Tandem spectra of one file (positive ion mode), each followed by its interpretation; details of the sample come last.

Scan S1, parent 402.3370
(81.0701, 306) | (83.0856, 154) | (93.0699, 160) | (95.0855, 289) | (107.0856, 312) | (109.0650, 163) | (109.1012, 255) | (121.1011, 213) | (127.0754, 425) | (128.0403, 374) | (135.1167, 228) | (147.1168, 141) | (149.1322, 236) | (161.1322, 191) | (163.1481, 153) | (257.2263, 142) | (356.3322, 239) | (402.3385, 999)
The ion is C26H44NO2+. This ion alone may not settle the call. RT 5.2 min.
Annotated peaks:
  402.3385: precursor
  356.3322: C25H42N+
  257.2263: C19H29+
  163.1481: C12H19+
  161.1322: C12H17+
  149.1322: C11H17+
  127.0754: C7H11O2+
  109.1012: C8H13+
  109.0650: C7H9O+
  107.0856: C8H11+
  95.0855: C7H11+
  93.0699: C7H9+
  83.0856: C6H11+
  81.0701: C6H9+

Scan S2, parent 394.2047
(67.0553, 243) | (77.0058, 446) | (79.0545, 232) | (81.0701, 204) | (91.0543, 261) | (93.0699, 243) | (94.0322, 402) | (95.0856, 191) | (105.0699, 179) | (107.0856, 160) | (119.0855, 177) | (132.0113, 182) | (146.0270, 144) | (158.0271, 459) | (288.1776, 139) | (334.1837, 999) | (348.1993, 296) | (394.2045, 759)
Best ion formula, uncertain: C21H32NO4S+. RT 5.2 min.
Annotated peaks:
  394.2045: precursor
  348.1993: C20H30NO2S+
  334.1837: C19H28NO2S+
  288.1776: C18H26NS+
  158.0271: C6H8NO2S+
  146.0270: C5H8NO2S+
  132.0113: C4H6NO2S+
  119.0855: C9H11+
  107.0856: C8H11+
  105.0699: C8H9+
  95.0856: C7H11+
  94.0322: C2H8NOS+
  93.0699: C7H9+
  91.0543: C7H7+
  81.0701: C6H9+
  79.0545: C6H7+
  77.0058: C2H5OS+

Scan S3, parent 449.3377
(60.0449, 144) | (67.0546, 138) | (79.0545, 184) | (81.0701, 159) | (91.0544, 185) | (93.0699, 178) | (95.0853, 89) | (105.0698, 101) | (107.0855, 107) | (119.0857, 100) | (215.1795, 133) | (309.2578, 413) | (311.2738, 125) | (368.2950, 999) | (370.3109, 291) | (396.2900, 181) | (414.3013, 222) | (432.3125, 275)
The ion is C26H45N2O4+. RT 5.3 min.
Annotated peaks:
  414.3013: C26H40NO3+
  396.2900: C26H38NO2+
  370.3109: C25H40NO+
  368.2950: C25H38NO+
  311.2738: C23H35+
  309.2578: C23H33+
  215.1795: C16H23+
  119.0857: C9H11+
  107.0855: C8H11+
  105.0698: C8H9+
  95.0853: C7H11+
  93.0699: C7H9+
  91.0544: C7H7+
  81.0701: C6H9+
  79.0545: C6H7+
  67.0546: C5H7+
  60.0449: C2H6NO+

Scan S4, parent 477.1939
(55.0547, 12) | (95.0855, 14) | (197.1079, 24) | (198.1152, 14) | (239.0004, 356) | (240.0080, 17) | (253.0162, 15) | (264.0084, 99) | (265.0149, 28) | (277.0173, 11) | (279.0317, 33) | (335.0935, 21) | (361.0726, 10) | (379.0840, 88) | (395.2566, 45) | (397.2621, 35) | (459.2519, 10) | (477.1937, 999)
Unknown. RT 5.4 min.

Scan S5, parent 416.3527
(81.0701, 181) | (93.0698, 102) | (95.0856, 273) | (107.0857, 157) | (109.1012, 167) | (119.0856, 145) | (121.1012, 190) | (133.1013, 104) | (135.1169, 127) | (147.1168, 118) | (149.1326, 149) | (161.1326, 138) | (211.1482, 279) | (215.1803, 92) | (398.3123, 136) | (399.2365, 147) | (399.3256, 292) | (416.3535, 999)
The ion is C27H46NO2+. Class: Steroids and steroid derivatives. RT 5.4 min.
Annotated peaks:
  416.3535: precursor
  399.3256: C27H43O2+
  215.1803: C16H23+
  211.1482: C16H19+
  161.1326: C12H17+
  149.1326: C11H17+
  119.0856: C9H11+
  109.1012: C8H13+
  107.0857: C8H11+
  95.0856: C7H11+
  93.0698: C7H9+
  81.0701: C6H9+

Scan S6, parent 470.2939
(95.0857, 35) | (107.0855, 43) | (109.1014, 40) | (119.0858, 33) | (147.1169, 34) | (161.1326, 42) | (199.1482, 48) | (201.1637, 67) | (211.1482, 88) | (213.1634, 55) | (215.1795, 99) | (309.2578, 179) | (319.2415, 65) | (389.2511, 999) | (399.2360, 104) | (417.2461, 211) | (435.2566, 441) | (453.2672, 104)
Best ion formula, uncertain: C25H44NO5S+. RT 5.4 min.
Annotated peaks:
  453.2672: C25H41O5S+
  435.2566: C25H39O4S+
  417.2461: C25H37O3S+
  399.2360: C25H35O2S+
  389.2511: C24H37O2S+
  319.2415: C24H31+
  309.2578: C23H33+
  215.1795: C16H23+
  213.1634: C16H21+
  211.1482: C16H19+
  201.1637: C15H21+
  199.1482: C15H19+
  161.1326: C12H17+
  109.1014: C8H13+
  107.0855: C8H11+

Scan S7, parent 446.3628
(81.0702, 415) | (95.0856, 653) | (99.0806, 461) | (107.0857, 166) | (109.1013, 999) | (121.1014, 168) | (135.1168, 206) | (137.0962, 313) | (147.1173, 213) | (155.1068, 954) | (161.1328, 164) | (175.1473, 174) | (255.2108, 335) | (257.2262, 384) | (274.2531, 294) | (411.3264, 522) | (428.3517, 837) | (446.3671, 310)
The ion is C28H48NO3+. Class: Steroids and steroid derivatives. RT 5.4 min.
Annotated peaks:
  446.3671: precursor
  428.3517: C28H46NO2+
  411.3264: C28H43O2+
  274.2531: C19H32N+
  257.2262: C19H29+
  255.2108: C19H27+
  175.1473: C13H19+
  161.1328: C12H17+
  155.1068: C9H15O2+
  137.0962: C9H13O+
  109.1013: C8H13+
  107.0857: C8H11+
  99.0806: C6H11O+
  95.0856: C7H11+
  81.0702: C6H9+

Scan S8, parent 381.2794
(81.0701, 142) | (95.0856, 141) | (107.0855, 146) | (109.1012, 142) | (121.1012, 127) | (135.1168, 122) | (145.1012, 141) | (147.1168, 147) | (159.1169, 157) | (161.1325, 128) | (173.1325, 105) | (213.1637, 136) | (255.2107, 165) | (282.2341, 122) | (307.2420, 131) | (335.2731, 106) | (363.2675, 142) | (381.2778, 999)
The ion is C26H37O2+. Class: Steroids and steroid derivatives. RT 5.5 min.
Annotated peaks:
  381.2778: precursor
  363.2675: C26H35O+
  335.2731: C25H35+
  307.2420: C23H31+
  282.2341: C21H30+•
  255.2107: C19H27+
  213.1637: C16H21+
  173.1325: C13H17+
  161.1325: C12H17+
  159.1169: C12H15+
  145.1012: C11H13+
  109.1012: C8H13+
  107.0855: C8H11+
  95.0856: C7H11+
  81.0701: C6H9+

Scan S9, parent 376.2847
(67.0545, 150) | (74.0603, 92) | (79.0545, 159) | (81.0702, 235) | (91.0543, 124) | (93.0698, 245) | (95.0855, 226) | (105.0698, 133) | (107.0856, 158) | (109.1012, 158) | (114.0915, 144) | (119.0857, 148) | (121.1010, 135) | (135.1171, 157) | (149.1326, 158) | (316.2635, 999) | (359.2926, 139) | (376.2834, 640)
The ion is C23H38NO3+. RT 5.6 min.
Annotated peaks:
  376.2834: precursor
  316.2635: C21H34NO+
  149.1326: C11H17+
  119.0857: C9H11+
  114.0915: C6H12NO+
  109.1012: C8H13+
  107.0856: C8H11+
  105.0698: C8H9+
  95.0855: C7H11+
  93.0698: C7H9+
  91.0543: C7H7+
  81.0702: C6H9+
  79.0545: C6H7+
  74.0603: C3H8NO+
  67.0545: C5H7+

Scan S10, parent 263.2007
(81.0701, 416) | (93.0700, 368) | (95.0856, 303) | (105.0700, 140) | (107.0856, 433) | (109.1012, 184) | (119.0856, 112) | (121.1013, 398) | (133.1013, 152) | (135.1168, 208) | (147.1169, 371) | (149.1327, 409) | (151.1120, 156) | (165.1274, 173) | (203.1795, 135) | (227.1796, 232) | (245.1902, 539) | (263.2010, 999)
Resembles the [M+H]+ spectrum of FA 18:4 (m/z 277.2162); the precursor differs by -CH2. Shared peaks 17, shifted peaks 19. Ion C17H27O2+, neutral C17H26O2. Likely change: one CH2 fewer (demethylated form or lower homolog). The formula is firmer than the structure. RT 5.6 min.
Annotated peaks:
  263.2010: precursor
  245.1902: C17H25O+
  227.1796: C17H23+
  203.1795: C15H23+
  165.1274: C11H17O+
  151.1120: C10H15O+
  149.1327: C11H17+
  119.0856: C9H11+
  109.1012: C8H13+
  107.0856: C8H11+
  105.0700: C8H9+
  95.0856: C7H11+
  93.0700: C7H9+
  81.0701: C6H9+

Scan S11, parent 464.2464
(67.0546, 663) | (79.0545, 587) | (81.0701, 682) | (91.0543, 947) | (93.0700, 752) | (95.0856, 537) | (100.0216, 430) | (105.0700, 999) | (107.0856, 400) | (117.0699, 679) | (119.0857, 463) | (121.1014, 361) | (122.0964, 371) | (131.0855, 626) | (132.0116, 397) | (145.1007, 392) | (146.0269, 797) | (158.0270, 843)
Best ion formula, uncertain: C25H38NO5S+. RT 5.6 min.
Annotated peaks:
  158.0270: C6H8NO2S+
  146.0269: C5H8NO2S+
  145.1007: C11H13+
  132.0116: C4H6NO2S+
  131.0855: C10H11+
  122.0964: C8H12N+
  119.0857: C9H11+
  117.0699: C9H9+
  107.0856: C8H11+
  105.0700: C8H9+
  100.0216: C4H6NS+
  95.0856: C7H11+
  93.0700: C7H9+
  91.0543: C7H7+
  81.0701: C6H9+
  79.0545: C6H7+
  67.0546: C5H7+

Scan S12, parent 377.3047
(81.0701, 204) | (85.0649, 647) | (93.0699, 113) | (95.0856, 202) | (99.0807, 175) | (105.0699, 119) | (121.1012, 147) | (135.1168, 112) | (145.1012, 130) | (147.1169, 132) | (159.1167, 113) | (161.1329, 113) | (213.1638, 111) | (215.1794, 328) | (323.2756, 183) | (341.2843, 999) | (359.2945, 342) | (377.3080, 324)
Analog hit: cholic acid | CC(CCC(=O)O)C1CCC2C3C(O)CC4CC(O)CCC4(C)C3CC(O)C12C | [M+H-H2O]+ | delta -13.9793 | +H2 -O. 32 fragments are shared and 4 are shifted. That gives C24H41O3+. Likely change: a carbonyl reduced to CH2. Treat the relationship as a lead only. RT 5.7 min.
Annotated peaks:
  377.3080: precursor
  359.2945: C24H39O2+
  341.2843: C24H37O+
  215.1794: C16H23+
  161.1329: C12H17+
  159.1167: C12H15+
  145.1012: C11H13+
  105.0699: C8H9+
  95.0856: C7H11+
  93.0699: C7H9+
  85.0649: C5H9O+
  81.0701: C6H9+

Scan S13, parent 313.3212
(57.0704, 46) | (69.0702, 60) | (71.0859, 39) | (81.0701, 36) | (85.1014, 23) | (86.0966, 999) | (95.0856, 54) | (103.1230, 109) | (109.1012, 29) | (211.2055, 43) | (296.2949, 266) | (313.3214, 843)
[M+H]+ of C19H40N2O; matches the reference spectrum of CCCCCCCCCCCCCC(=O)NCCCCCN. The spectrum does not place double bonds or branches. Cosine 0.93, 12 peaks. RT 5.7 min.
Annotated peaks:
  313.3214: precursor
  296.2949: C19H38NO+
  211.2055: C14H27O+
  109.1012: C8H13+
  103.1230: C5H15N2+
  95.0856: C7H11+
  86.0966: C5H12N+
  85.1014: C6H13+
  81.0701: C6H9+
  71.0859: C5H11+
  69.0702: C5H9+
  57.0704: C4H9+

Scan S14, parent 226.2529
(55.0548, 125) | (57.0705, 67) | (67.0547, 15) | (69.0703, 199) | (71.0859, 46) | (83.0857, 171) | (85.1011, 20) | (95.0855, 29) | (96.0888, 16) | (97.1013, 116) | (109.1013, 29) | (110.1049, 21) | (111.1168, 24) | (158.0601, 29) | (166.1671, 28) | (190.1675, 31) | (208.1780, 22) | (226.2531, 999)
The ion is C15H32N+. RT 5.7 min.
Annotated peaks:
  226.2531: precursor
  111.1168: C8H15+
  109.1013: C8H13+
  97.1013: C7H13+
  95.0855: C7H11+
  85.1011: C6H13+
  83.0857: C6H11+
  71.0859: C5H11+
  69.0703: C5H9+
  67.0547: C5H7+
  57.0705: C4H9+
  55.0548: C4H7+

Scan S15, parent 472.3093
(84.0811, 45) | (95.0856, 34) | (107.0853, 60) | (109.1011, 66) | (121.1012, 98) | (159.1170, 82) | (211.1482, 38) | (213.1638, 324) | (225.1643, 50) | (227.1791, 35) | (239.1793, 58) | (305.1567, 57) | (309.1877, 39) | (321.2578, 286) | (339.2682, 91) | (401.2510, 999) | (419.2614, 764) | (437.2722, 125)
Ion C25H46NO5S+, likely [M+NH4]+ of C25H42O5S; structure open. Class: Steroids and steroid derivatives. RT 5.8 min.
Annotated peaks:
  437.2722: C25H41O4S+
  419.2614: C25H39O3S+
  401.2510: C25H37O2S+
  339.2682: C24H35O+
  321.2578: C24H33+
  239.1793: C18H23+
  225.1643: C17H21+
  213.1638: C16H21+
  159.1170: C12H15+
  109.1011: C8H13+
  107.0853: C8H11+

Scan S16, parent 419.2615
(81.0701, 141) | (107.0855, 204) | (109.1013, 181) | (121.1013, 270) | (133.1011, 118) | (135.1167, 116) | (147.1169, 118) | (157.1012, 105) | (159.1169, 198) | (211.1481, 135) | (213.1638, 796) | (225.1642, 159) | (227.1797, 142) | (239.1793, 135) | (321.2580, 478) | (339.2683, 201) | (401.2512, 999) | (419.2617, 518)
Formula only (level 4): ion C25H39O3S+; adduct uncertain. May be an in-source fragment of S15. RT 5.8 min.
Annotated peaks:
  419.2617: precursor
  401.2512: C25H37O2S+
  339.2683: C24H35O+
  321.2580: C24H33+
  239.1793: C18H23+
  227.1797: C17H23+
  225.1642: C17H21+
  213.1638: C16H21+
  211.1481: C16H19+
  159.1169: C12H15+
  157.1012: C12H13+
  109.1013: C8H13+
  107.0855: C8H11+
  81.0701: C6H9+

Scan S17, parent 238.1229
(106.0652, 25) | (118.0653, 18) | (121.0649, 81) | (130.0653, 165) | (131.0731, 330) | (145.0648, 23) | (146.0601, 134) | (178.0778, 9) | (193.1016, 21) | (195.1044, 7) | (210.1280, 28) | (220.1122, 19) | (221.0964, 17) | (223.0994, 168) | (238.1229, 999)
Ion C16H16NO+, likely [M+H]+ of C16H15NO; structure open. RT 5.9 min.
Annotated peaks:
  238.1229: precursor
  223.0994: C15H13NO+•
  221.0964: C16H13O+
  220.1122: C16H14N+
  210.1280: C15H16N+
  193.1016: C15H13+
  146.0601: C9H8NO+
  145.0648: C10H9O+
  131.0731: C9H9N+•
  130.0653: C9H8N+
  121.0649: C8H9O+
  118.0653: C8H8N+
  106.0652: C7H8N+

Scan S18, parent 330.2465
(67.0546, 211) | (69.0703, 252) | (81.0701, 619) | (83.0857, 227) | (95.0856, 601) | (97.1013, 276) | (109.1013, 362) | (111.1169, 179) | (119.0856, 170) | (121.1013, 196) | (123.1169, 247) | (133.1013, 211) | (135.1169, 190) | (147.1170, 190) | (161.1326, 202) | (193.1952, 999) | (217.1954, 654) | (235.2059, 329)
Formula only (level 4): C18H35NO2S, [M+H]+. RT 5.9 min.
Annotated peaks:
  235.2059: C16H27O+
  217.1954: C16H25+
  193.1952: C14H25+
  161.1326: C12H17+
  123.1169: C9H15+
  119.0856: C9H11+
  111.1169: C8H15+
  109.1013: C8H13+
  97.1013: C7H13+
  95.0856: C7H11+
  83.0857: C6H11+
  81.0701: C6H9+
  69.0703: C5H9+
  67.0546: C5H7+

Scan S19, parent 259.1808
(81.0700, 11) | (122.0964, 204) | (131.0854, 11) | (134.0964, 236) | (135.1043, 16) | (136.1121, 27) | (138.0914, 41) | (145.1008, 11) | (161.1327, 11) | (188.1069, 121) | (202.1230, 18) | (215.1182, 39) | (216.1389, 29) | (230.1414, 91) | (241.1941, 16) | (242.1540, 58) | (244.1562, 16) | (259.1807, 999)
The ion is C16H23N2O+. RT 5.9 min.
Candidates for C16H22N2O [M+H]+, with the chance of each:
  CCC1=C(C)C(=O)NC1=Cc1[nH]c(C)c(CC)c1C: 0.11
  something else: 0.89
Annotated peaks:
  259.1807: precursor
  242.1540: C16H20NO+
  230.1414: C14H18N2O+•
  216.1389: C14H18NO+
  215.1182: C13H15N2O+
  202.1230: C13H16NO+
  188.1069: C12H14NO+
  161.1327: C12H17+
  145.1008: C11H13+
  138.0914: C8H12NO+
  136.1121: C9H14N+
  134.0964: C9H12N+
  131.0854: C10H11+
  122.0964: C8H12N+
  81.0700: C6H9+

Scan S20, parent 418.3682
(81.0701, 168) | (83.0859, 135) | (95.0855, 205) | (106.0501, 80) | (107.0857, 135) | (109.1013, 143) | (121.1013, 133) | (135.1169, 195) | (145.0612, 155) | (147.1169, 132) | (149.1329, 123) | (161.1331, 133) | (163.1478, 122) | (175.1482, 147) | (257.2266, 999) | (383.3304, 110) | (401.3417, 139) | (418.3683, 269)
The ion is C27H48NO2+. RT 6.0 min.
Annotated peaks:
  418.3683: precursor
  401.3417: C27H45O2+
  383.3304: C27H43O+
  257.2266: C19H29+
  175.1482: C13H19+
  163.1478: C12H19+
  161.1331: C12H17+
  149.1329: C11H17+
  109.1013: C8H13+
  107.0857: C8H11+
  95.0855: C7H11+
  83.0859: C6H11+
  81.0701: C6H9+

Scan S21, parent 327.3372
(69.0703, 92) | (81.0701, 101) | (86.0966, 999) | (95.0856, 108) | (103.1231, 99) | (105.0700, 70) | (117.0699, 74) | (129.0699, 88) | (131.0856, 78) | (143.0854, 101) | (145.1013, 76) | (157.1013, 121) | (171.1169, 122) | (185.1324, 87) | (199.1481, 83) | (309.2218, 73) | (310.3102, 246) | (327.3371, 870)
Ion C20H43N2O+, likely [M+H]+ of C20H42N2O; structure open. Class: Fatty Acyls. RT 6.0 min.
Annotated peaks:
  327.3371: precursor
  310.3102: C20H40NO+
  105.0700: C8H9+
  103.1231: C5H15N2+
  95.0856: C7H11+
  86.0966: C5H12N+
  81.0701: C6H9+
  69.0703: C5H9+

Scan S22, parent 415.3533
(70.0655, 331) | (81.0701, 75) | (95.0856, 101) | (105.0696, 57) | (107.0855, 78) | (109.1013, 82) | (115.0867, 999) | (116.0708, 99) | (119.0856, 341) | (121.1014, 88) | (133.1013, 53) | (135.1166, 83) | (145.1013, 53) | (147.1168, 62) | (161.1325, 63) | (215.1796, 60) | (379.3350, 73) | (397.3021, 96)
Ion C23H47N2O4+, likely [M+H]+ of C23H46N2O4; structure open. Class: Carboxylic acids and derivatives. RT 6.1 min.
Annotated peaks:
  215.1796: C16H23+
  161.1325: C12H17+
  145.1013: C11H13+
  119.0856: C9H11+
  116.0708: C5H10NO2+
  115.0867: C5H11N2O+
  109.1013: C8H13+
  107.0855: C8H11+
  105.0696: C8H9+
  95.0856: C7H11+
  81.0701: C6H9+
  70.0655: C4H8N+

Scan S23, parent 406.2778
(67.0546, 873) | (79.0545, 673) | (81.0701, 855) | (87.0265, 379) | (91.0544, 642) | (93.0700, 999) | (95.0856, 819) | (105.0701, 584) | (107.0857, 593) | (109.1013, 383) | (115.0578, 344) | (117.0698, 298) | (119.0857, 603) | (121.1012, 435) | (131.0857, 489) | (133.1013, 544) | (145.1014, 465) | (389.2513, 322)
Best ion formula, uncertain: C24H40NO2S+. RT 6.2 min.
Annotated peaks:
  389.2513: C24H37O2S+
  145.1014: C11H13+
  131.0857: C10H11+
  119.0857: C9H11+
  117.0698: C9H9+
  115.0578: C6H11S+
  109.1013: C8H13+
  107.0857: C8H11+
  105.0701: C8H9+
  95.0856: C7H11+
  93.0700: C7H9+
  91.0544: C7H7+
  87.0265: C4H7S+
  81.0701: C6H9+
  79.0545: C6H7+
  67.0546: C5H7+

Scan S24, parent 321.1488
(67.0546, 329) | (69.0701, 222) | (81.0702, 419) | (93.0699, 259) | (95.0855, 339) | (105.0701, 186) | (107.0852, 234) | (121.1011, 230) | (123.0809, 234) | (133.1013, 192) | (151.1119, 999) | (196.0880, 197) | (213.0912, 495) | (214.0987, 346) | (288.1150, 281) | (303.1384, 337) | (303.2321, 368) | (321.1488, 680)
Best ion formula, uncertain: C21H21O3+. RT 6.2 min.
Annotated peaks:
  321.1488: precursor
  303.1384: C21H19O2+
  288.1150: C20H16O2+•
  214.0987: C14H14O2+•
  213.0912: C14H13O2+
  196.0880: C14H12O+•
  151.1119: C10H15O+
  123.0809: C8H11O+
  107.0852: C8H11+
  105.0701: C8H9+
  95.0855: C7H11+
  93.0699: C7H9+
  81.0702: C6H9+
  69.0701: C5H9+
  67.0546: C5H7+

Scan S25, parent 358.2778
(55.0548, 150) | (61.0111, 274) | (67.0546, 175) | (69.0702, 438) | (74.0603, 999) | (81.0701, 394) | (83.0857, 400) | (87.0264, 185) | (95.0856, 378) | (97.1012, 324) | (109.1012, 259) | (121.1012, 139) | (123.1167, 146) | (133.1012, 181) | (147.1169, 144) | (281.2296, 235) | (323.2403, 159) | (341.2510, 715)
Level 4: C20H39NO2S | [M+H]+. RT 6.3 min.
Annotated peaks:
  341.2510: C20H37O2S+
  323.2403: C20H35OS+
  281.2296: C18H33S+
  123.1167: C9H15+
  109.1012: C8H13+
  97.1012: C7H13+
  95.0856: C7H11+
  87.0264: C4H7S+
  83.0857: C6H11+
  81.0701: C6H9+
  74.0603: C3H8NO+
  69.0702: C5H9+
  67.0546: C5H7+
  61.0111: C2H5S+
  55.0548: C4H7+

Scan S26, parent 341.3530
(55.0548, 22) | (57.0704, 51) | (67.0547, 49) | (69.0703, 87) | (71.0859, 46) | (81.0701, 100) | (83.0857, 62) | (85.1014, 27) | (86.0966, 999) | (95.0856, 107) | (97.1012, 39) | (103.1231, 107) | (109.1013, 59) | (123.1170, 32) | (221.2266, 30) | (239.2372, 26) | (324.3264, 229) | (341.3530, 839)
Ion C21H45N2O+, likely [M+H]+ of C21H44N2O; structure open. Class: Fatty Acyls. RT 6.4 min.
Candidates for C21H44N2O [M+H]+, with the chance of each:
  N-(5-aminopentyl)hexadecanamide, CCCCCCCCCCCCCCCC(=O)NCCCCCN (in silico): 0.11
  something else: 0.89
Annotated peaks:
  341.3530: precursor
  324.3264: C21H42NO+
  109.1013: C8H13+
  103.1231: C5H15N2+
  95.0856: C7H11+
  86.0966: C5H12N+
  83.0857: C6H11+
  81.0701: C6H9+
  71.0859: C5H11+
  69.0703: C5H9+
  67.0547: C5H7+
  57.0704: C4H9+

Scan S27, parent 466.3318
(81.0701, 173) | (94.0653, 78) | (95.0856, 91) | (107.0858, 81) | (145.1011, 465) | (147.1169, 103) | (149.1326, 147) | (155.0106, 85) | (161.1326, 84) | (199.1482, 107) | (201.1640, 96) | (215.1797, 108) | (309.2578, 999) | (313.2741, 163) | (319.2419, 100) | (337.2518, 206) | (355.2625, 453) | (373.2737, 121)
The ion is C30H44NO3+. Class: Steroids and steroid derivatives. RT 6.4 min.
Annotated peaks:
  373.2737: C24H37O3+
  355.2625: C24H35O2+
  337.2518: C24H33O+
  319.2419: C24H31+
  313.2741: C19H37O3+
  309.2578: C23H33+
  215.1797: C16H23+
  201.1640: C15H21+
  199.1482: C15H19+
  161.1326: C12H17+
  149.1326: C11H17+
  145.1011: C11H13+
  107.0858: C8H11+
  95.0856: C7H11+
  94.0653: C6H8N+
  81.0701: C6H9+

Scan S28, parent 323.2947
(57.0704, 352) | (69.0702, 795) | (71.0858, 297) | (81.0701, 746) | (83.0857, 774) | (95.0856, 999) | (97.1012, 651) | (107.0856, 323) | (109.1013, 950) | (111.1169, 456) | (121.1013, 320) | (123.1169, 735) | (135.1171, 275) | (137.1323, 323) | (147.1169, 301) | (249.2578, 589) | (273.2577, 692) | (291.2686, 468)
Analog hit: FA 18:1;O methyl ester | [M+H-H2O]+ | delta +28.0313 | +C2H4. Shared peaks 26, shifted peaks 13. Ion formula C21H39O2+. Suggests C2H4 more (chain two carbons longer, or two methyls). The formula is firmer than the structure. RT 6.5 min.
Annotated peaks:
  291.2686: C20H35O+
  273.2577: C20H33+
  249.2578: C18H33+
  137.1323: C10H17+
  123.1169: C9H15+
  111.1169: C8H15+
  109.1013: C8H13+
  107.0856: C8H11+
  97.1012: C7H13+
  95.0856: C7H11+
  83.0857: C6H11+
  81.0701: C6H9+
  71.0858: C5H11+
  69.0702: C5H9+
  57.0704: C4H9+

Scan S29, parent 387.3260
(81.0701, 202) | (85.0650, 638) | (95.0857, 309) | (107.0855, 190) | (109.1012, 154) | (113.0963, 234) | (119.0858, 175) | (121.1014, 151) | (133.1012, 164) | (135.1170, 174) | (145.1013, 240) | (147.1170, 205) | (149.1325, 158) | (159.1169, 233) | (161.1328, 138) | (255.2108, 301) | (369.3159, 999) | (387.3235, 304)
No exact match. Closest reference: 7alpha-Hydroxycholesterol, CC(C)CCCC(C)C1CCC2C3C(O)C=C4CC(O)CCC4(C)C3CCC12C ([M+H-H2O]+ 385.3465), shifted by +1.9793 (+O -CH2). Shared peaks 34, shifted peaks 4. That gives C26H43O2+. The link is tentative. RT 6.6 min.
Annotated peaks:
  387.3235: precursor
  369.3159: C26H41O+
  255.2108: C19H27+
  161.1328: C12H17+
  159.1169: C12H15+
  149.1325: C11H17+
  145.1013: C11H13+
  119.0858: C9H11+
  113.0963: C7H13O+
  109.1012: C8H13+
  107.0855: C8H11+
  95.0857: C7H11+
  85.0650: C5H9O+
  81.0701: C6H9+

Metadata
Source given for the study: environmental samples
Mass spectrometer: Q Exactive
Study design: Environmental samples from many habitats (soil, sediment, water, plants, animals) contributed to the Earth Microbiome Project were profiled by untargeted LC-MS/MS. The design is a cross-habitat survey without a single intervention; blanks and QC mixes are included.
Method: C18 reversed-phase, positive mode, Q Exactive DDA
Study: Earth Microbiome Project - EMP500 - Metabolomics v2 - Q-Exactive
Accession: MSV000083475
